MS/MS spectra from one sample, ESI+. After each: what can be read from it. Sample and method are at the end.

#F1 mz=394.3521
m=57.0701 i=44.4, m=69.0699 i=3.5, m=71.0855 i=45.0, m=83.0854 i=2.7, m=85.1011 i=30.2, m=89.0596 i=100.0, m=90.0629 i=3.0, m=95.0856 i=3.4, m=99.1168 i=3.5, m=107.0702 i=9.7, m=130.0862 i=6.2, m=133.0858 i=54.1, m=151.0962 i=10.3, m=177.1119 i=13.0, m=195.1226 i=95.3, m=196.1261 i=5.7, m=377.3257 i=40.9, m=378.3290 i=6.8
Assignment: C21H48NO5+; most likely C21H44O5 as [M+NH4]+. No structure assigned. Likely class: Organooxygen compounds. tR 7.5 min.
Assigned peaks: 57.0701 C4H9+; 71.0855 C5H11+; 85.1011 C6H13+; 107.0702 C4H11O3+; 151.0962 C6H15O4+; 195.1226 C8H19O5+; 377.3257 C21H45O5+ (NH3 lost)
Chance of each structure for C21H44O5 [M+NH4]+: 30% 2-[2-[2-(2-tridecoxyethoxy)ethoxy]ethoxy]ethanol, CCCCCCCCCCCCCOCCOCCOCCOCCO; 5% 2-[2-[2-[2-(11-methyldodecoxy)ethoxy]ethoxy]ethoxy]ethanol, CC(C)CCCCCCCCCCOCCOCCOCCOCCO; 65% not listed

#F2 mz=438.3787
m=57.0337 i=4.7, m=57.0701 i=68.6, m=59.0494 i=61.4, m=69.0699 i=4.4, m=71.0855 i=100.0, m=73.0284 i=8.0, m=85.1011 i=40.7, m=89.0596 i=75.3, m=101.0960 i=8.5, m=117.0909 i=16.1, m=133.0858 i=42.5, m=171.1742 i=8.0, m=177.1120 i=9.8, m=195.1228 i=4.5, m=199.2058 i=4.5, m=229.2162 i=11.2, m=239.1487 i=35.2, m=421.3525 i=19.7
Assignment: C23H52NO6+; most likely C23H48O6 as [M+NH4]+. No structure assigned. Likely class: Organooxygen compounds. tR 7.6 min.
Assigned peaks: 57.0337 C3H5O+; 57.0701 C4H9+; 59.0494 C3H7O+; 69.0699 C5H9+; 71.0855 C5H11+; 73.0284 C3H5O2+; 85.1011 C6H13+; 101.0960 C6H13O+; 117.0909 C6H13O2+; 171.1742 C11H23O+; 195.1228 C8H19O5+; 199.2058 C13H27O+; 229.2162 C14H29O2+; 239.1487 C10H23O6+; 421.3525 C23H49O6+ (NH3 lost)
Chance of each structure for C23H48O6 [M+NH4]+: 16% CCCCCCCCCCOCC(C)OCC(C)OCC(C)OCCOCCO (in silico); 84% not listed

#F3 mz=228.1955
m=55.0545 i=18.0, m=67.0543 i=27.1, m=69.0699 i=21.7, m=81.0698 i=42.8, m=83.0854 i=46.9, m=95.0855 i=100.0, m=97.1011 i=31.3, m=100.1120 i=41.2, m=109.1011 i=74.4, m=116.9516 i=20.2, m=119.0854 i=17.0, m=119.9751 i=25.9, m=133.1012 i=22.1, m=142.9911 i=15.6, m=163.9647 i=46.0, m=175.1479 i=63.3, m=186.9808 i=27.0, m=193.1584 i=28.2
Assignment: Composition C13H26NO2+; not identified further. Likely class: Fatty Acyls. tR 7.6 min.
Assigned peaks: 55.0545 C4H7+; 67.0543 C5H7+; 69.0699 C5H9+; 81.0698 C6H9+; 83.0854 C6H11+; 95.0855 C7H11+; 97.1011 C7H13+; 100.1120 C6H14N+; 109.1011 C8H13+; 119.0854 C9H11+; 133.1012 C10H13+ (C3H13NO2 lost); 175.1479 C13H19+ (2 H2O + NH3 lost); 193.1584 C13H21O+ (H2O + NH3 lost)

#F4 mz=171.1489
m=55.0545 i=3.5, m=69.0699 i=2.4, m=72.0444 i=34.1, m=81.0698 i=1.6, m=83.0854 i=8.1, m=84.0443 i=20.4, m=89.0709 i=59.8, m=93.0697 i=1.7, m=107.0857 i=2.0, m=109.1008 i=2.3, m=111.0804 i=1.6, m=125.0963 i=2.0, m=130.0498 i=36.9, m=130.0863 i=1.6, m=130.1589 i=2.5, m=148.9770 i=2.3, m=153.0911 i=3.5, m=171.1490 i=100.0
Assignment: C9H19N2O+; most likely C9H18N2O as [M+H]+. No structure assigned. tR 7.6 min.
Assigned peaks: 55.0545 C4H7+; 72.0444 C3H6NO+ (C6H13N lost); 83.0854 C6H11+ (C3H8N2O lost); 84.0443 C4H6NO+ (C5H13N lost); 89.0709 C3H9N2O+ (C6H10 lost); 171.1490 C9H19N2O+ precursor
Chance of each structure for C9H18N2O [M+H]+: 14% 3-Cyclohexyl-1,1-dimethylurea, CN(C)C(=O)NC1CCCCC1; 86% not listed

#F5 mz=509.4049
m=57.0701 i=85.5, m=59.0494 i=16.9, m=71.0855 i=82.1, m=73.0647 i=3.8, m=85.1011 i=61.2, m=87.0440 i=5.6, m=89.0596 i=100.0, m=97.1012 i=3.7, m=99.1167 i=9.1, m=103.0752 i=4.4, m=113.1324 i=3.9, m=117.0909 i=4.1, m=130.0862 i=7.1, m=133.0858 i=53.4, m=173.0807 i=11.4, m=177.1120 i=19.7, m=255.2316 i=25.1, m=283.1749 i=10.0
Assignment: C27H57O8+; most likely C27H56O8 as [M+H]+. No structure assigned. Likely class: Organooxygen compounds. tR 7.7 min.
Assigned peaks: 57.0701 C4H9+; 59.0494 C3H7O+; 71.0855 C5H11+; 85.1011 C6H13+; 87.0440 C4H7O2+; 99.1167 C7H15+; 103.0752 C5H11O2+; 117.0909 C6H13O2+; 173.0807 C8H13O4+; 255.2316 C16H31O2+; 283.1749 C12H27O7+
Chance of each structure for C27H56O8 [M+H]+: 30% CCCCCCCCCCCCCOCCOCCOCCOCCOCCOCCOCCO; 10% CC(C)CCCCCCCCCCOCCOCCOCCOCCOCCOCCOCCO; 60% not listed

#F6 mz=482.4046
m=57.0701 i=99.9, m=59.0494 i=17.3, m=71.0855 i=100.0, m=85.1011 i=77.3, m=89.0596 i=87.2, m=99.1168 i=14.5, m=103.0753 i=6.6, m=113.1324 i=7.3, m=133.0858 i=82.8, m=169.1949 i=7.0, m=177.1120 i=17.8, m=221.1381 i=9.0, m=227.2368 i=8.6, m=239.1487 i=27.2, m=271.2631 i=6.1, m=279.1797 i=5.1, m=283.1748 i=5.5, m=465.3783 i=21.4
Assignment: C25H56NO7+; most likely C25H52O7 as [M+NH4]+. No structure assigned. Likely class: Organooxygen compounds. tR 7.7 min.
Assigned peaks: 57.0701 C4H9+; 59.0494 C3H7O+; 71.0855 C5H11+; 85.1011 C6H13+; 99.1168 C7H15+; 103.0753 C5H11O2+; 113.1324 C8H17+; 169.1949 C12H25+; 227.2368 C15H31O+; 239.1487 C10H23O6+; 283.1748 C12H27O7+; 465.3783 C25H53O7+ (NH3 lost)
Chance of each structure for C25H52O7 [M+NH4]+: 30% CCCCCCCCCCCCCOCCOCCOCCOCCOCCOCCO; 11% CC(C)CCCCCCCCCCOCCOCCOCCOCCOCCOCCO; 59% not listed

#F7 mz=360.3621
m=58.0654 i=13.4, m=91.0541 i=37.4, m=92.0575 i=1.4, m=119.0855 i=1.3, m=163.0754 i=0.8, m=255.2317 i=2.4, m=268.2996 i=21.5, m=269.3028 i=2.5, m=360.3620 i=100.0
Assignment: Composition C25H46N+; not identified further. Likely class: Benzene and substituted derivatives. tR 7.7 min.
Assigned peaks: 58.0654 C3H8N+; 91.0541 C7H7+; 268.2996 C18H38N+ (C7H8 lost); 360.3620 C25H46N+ precursor

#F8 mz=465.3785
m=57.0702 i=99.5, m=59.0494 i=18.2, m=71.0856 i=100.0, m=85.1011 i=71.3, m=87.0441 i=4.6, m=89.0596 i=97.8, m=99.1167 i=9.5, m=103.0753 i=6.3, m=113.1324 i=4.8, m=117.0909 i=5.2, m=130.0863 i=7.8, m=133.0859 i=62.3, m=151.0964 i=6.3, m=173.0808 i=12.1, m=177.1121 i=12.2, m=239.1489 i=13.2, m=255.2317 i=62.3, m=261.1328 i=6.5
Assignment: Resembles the [M+H]+ spectrum of Laureth-5 (CCCCCCCCCCCCOCCOCCOCCOCCOCCO, m/z 407.3367); the precursor differs by +C3H6O. Likely C25H52O7, observed as [M+H]+. The formula is firmer than the structure. May be an in-source fragment of F6. tR 7.7 min.
Assigned peaks: 57.0702 C4H9+; 71.0856 C5H11+; 85.1011 C6H13+; 87.0441 C4H7O2+; 99.1167 C7H15+; 103.0753 C5H11O2+; 113.1324 C8H17+; 117.0909 C6H13O2+; 151.0964 C6H15O4+; 239.1489 C10H23O6+

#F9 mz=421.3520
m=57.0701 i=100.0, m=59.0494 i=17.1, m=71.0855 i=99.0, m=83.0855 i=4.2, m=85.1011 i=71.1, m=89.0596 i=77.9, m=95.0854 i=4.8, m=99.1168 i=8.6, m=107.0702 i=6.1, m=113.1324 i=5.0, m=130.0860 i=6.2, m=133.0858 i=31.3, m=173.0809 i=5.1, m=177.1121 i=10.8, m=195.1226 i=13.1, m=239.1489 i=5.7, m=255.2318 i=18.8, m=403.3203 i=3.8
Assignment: Level 3: related to the [M+H]+ ion of 3,6,9,12-Tetraoxatetracosan-1-ol, CCCCCCCCCCCCOCCOCCOCCOCCO, with +C3H6O (+58.0419 Da). Formula C23H48O6, [M+H]+. Treat the relationship as a lead only. tR 7.8 min.
Assigned peaks: 57.0701 C4H9+; 71.0855 C5H11+; 83.0855 C6H11+; 85.1011 C6H13+; 99.1168 C7H15+; 107.0702 C4H11O3+; 113.1324 C8H17+; 195.1226 C8H19O5+

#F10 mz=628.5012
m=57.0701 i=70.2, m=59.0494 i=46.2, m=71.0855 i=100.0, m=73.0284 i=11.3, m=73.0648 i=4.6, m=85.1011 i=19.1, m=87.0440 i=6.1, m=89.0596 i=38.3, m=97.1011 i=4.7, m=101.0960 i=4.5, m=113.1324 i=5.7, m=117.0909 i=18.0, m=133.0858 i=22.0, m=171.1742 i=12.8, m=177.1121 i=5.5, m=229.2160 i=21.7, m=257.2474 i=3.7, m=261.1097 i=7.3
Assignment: C32H70NO10+; most likely C32H66O10 as [M+NH4]+. No structure assigned. Likely class: Organooxygen compounds. tR 7.8 min.
Assigned peaks: 57.0701 C4H9+; 59.0494 C3H7O+; 71.0855 C5H11+; 73.0284 C3H5O2+; 73.0648 C4H9O+; 85.1011 C6H13+; 87.0440 C4H7O2+; 89.0596 C4H9O2+; 97.1011 C7H13+; 101.0960 C6H13O+; 113.1324 C8H17+; 117.0909 C6H13O2+; 133.0858 C6H13O3+; 171.1742 C11H23O+; 177.1121 C8H17O4+; 229.2160 C14H29O2+
Chance of each structure for C32H66O10 [M+NH4]+: 17% CCCCCCCCCCOCC(C)OCC(C)OCC(C)OCC(C)OCCOCCOCCOCCOCCO (in silico); 83% not listed

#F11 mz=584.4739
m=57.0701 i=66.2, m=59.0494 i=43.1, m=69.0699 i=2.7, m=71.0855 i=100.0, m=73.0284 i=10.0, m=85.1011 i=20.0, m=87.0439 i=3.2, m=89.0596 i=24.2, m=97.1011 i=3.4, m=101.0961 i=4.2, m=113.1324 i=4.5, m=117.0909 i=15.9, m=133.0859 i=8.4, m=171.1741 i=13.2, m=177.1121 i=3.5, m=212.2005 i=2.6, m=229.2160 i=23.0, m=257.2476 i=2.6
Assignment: C30H66NO9+; most likely C30H62O9 as [M+NH4]+. No structure assigned. Likely class: Organooxygen compounds. tR 7.8 min.
Assigned peaks: 57.0701 C4H9+; 59.0494 C3H7O+; 71.0855 C5H11+; 73.0284 C3H5O2+; 85.1011 C6H13+; 89.0596 C4H9O2+; 101.0961 C6H13O+; 113.1324 C8H17+; 117.0909 C6H13O2+; 133.0859 C6H13O3+; 171.1741 C11H23O+; 229.2160 C14H29O2+
Chance of each structure for C30H62O9 [M+NH4]+: 22% CCCCCCCCCCOCC(C)OCC(C)OCC(C)OCC(C)OCCOCCOCCOCCO (in silico); 78% not listed

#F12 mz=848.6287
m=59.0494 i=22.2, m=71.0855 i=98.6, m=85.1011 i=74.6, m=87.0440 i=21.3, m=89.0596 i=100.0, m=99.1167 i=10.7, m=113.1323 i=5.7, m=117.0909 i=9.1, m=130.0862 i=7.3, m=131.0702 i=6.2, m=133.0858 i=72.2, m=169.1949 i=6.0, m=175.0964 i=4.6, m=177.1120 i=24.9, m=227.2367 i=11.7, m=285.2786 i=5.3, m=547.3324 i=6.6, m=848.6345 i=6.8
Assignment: C42H90NO15+; most likely C42H86O15 as [M+NH4]+. No structure assigned. Likely class: Organooxygen compounds. tR 7.8 min.
Assigned peaks: 59.0494 C3H7O+; 71.0855 C5H11+; 85.1011 C6H13+; 87.0440 C4H7O2+; 89.0596 C4H9O2+; 99.1167 C7H15+; 113.1323 C8H17+; 117.0909 C6H13O2+; 131.0702 C6H11O3+; 133.0858 C6H13O3+; 169.1949 C12H25+; 175.0964 C8H15O4+; 177.1120 C8H17O4+; 227.2367 C15H31O+; 285.2786 C18H37O2+; 547.3324 C24H51O13+; 848.6345 C42H90NO15+ precursor
Chance of each structure for C42H86O15 [M+NH4]+: 30% CCCCCCCCCCCCCCOCCOCCOCCOCCOCCOCCOCCOCCOCCOCCOCCOCCOCCOCCO; 70% not listed

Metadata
Source given for the study: built environment
Acquired on: Q Exactive
Sample metadata: setting: office building; surface location: keypad; method: C18 positive ESI Q Exactive Plus; extract: 50% ethanol; material: metal surface swab
Project: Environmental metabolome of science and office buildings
